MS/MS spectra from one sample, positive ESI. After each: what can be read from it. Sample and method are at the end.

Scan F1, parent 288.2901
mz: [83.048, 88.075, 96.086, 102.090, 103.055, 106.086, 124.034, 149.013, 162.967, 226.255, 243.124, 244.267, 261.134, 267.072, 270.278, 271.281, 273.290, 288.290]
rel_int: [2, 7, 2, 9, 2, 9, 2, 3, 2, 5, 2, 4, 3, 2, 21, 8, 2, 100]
The ion is C17H38NO2+. Confidence 0.94. Elutes at 5.6 min.
Peak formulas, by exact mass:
88.075 C4H10NO+
106.086 C4H12NO2+ (loss of C13H26)
226.255 C15H32N+ (loss of C2H6O2)
270.278 C17H36NO+ (loss of H2O)
Ranked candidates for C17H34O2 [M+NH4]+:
0.28 Methyl hexadecanoate, CCCCCCCCCCCCCCCC(=O)OC
0.12 FA 17:0, CCCCCCCCCCCCCCCCC(=O)O
0.60 something else

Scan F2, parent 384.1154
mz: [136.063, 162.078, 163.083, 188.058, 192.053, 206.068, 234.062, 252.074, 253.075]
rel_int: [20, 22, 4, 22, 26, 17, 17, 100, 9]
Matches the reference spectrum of S-N6-succinyladenosine. Formula C14H17N5O8, ion [M+H]+, structure O=C(O)CC(Nc1ncnc2c1ncn2C1OC(CO)C(O)C1O)C(=O)O. Belongs to Nucleosides, nucleotides, and analogues > Purine nucleosides. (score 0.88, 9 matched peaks). Elutes at 0.9 min.
Peak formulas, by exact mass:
136.063 C5H6N5+ protonated adenine
188.058 C8H6N5O+ (loss of C6H12O7)
252.074 C9H10N5O4+ (*n1cnc2c(NC(CC(=O)O)C(=O)O)ncnc21)

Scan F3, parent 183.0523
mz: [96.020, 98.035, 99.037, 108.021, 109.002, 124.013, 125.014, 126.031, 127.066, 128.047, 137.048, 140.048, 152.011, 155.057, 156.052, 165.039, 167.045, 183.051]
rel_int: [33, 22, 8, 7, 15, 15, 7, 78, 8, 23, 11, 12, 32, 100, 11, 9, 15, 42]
The ion is C6H7N4O3+. Likely class: Imidazopyrimidines. Confidence 1.00. Elutes at 0.5 min.
Peak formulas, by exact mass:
96.020 C3H2N3O+ (loss of C3H5NO2)
98.035 C3H4N3O+ (loss of C3H3NO2)
109.002 C4HN2O2+ (loss of C2H6N2O)
124.013 C4H2N3O2+ (loss of C2H5NO)
126.031 C4H4N3O2+ (loss of C2H3NO)
137.048 C5H5N4O+ (loss of CH2O2)
155.057 C5H7N4O2+ (loss of CO)
183.051 precursor

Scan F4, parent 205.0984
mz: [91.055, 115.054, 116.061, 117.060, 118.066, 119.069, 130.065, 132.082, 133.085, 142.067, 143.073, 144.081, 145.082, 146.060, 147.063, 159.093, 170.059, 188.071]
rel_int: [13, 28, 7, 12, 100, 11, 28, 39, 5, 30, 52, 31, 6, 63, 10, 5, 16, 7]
Level 2: Tryptophan | C11H12N2O2 | [M+H]+ | NC(Cc1c[nH]c2ccccc12)C(=O)O. (Organoheterocyclic compounds > Indoles and derivatives). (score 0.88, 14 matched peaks). Elutes at 1.2 min.
Peak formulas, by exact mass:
91.055 C7H7+ (loss of C4H6N2O2)
115.054 C9H7+ (loss of C2H6N2O2)
118.066 C8H8N+ (*c1c[nH]c2ccccc12)
130.065 C9H8N+ indolylmethyl (quinolinium)
132.082 C9H10N+ (*Cc1c[nH]c2ccccc12)
142.067 C10H8N+ (loss of CH5NO2)
144.081 C10H10N+ (loss of CH3NO2)
146.060 C9H8NO+ (loss of C2H5NO)
159.093 C10H11N2+ tryptophan immonium
170.059 C11H8NO+ (loss of H2O + NH3)
188.071 C11H10NO2+ (loss of NH3)

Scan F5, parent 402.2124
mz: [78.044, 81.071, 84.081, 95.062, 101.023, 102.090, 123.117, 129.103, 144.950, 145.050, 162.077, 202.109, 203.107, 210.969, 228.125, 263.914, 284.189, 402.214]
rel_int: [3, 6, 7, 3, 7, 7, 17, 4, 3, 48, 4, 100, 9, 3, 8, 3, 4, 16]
Ion C19H32NO8+, likely [M+H]+ of C19H31NO8; structure open. Likely class: Carboxylic acids and derivatives. Confidence 0.94. Elutes at 2.5 min.
Peak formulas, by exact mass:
81.071 C6H9+
84.081 C5H10N+
101.023 C4H5O3+
102.090 C5H12NO+
123.117 C9H15+
145.050 C6H9O4+
202.109 C9H16NO4+
203.107 C13H15O2+ (loss of C6H17NO6)
228.125 C11H18NO4+ (loss of C8H14O4)
402.214 precursor
Ranked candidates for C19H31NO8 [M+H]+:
0.22 CC1(C)CC(OC(=O)CCC(=O)O)CC(C)(C)N1CCOC(=O)CCC(=O)O (in silico)
0.78 something else

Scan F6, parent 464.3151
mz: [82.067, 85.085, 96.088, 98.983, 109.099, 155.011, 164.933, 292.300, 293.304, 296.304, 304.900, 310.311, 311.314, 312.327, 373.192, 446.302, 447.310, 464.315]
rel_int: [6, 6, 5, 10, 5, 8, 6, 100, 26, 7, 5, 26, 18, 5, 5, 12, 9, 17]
Ion C23H47NO6P+, likely [M+H]+ of C23H46NO6P; structure open. Likely class: Glycerophospholipids. Confidence 0.91. Elutes at 6.8 min.
Peak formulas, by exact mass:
82.067 C5H8N+
98.983 H4O4P+
155.011 C3H8O5P+
292.300 C20H38N+ (loss of C3H9O6P)
310.311 C20H40NO+ (loss of C3H7O5P)
312.327 C20H42NO+ (loss of C3H5O5P)
446.302 C23H45NO5P+ (loss of H2O)
464.315 precursor
Ranked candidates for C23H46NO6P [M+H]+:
0.14 CCCCCC=CCC=CCCCCCCCCNCCOP(=O)(O)OCC(O)CO (in silico)
0.86 something else

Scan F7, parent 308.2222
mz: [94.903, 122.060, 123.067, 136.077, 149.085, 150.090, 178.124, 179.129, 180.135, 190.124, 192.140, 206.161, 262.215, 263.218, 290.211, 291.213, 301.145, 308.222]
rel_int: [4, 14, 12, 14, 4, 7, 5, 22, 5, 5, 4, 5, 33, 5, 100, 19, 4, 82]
Ion C18H30NO3+, likely [M+H]+ of C18H29NO3; structure open. Likely class: Pyridines and derivatives. Confidence 0.96. Elutes at 4.4 min.
Peak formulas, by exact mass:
122.060 C7H8NO+ (loss of C11H22O2)
136.077 C8H10NO+ (loss of C10H20O2)
150.090 C9H12NO+ (loss of C9H18O2)
178.124 C11H16NO+ (loss of C7H14O2)
190.124 C12H16NO+ (loss of C6H14O2)
262.215 C17H28NO+ (loss of CH2O2)
290.211 C18H28NO2+ (loss of H2O)
308.222 precursor
Ranked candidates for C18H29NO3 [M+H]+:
0.07 1-hydroxy-12-(5-hydroxy-6-methylpyridin-2-yl)dodecan-6-one, Cc1nc(CCCCCCC(=O)CCCCCO)ccc1O
0.06 CCCCCc1nc(CCCCCCCC(=O)O)ccc1O (in silico)
0.87 something else

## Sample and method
Organism or sample type: Homo sapiens
Acquired on: maXis
Study design: Untargeted LC-MS metabolomics of human breast milk samples to detect maternal drugs and dietary compounds in milk. The runs are milk samples from mothers plus blanks; there is no experimental group design.
Material: breast milk
Method: RPLC positive mode, maXis impact HD
Study: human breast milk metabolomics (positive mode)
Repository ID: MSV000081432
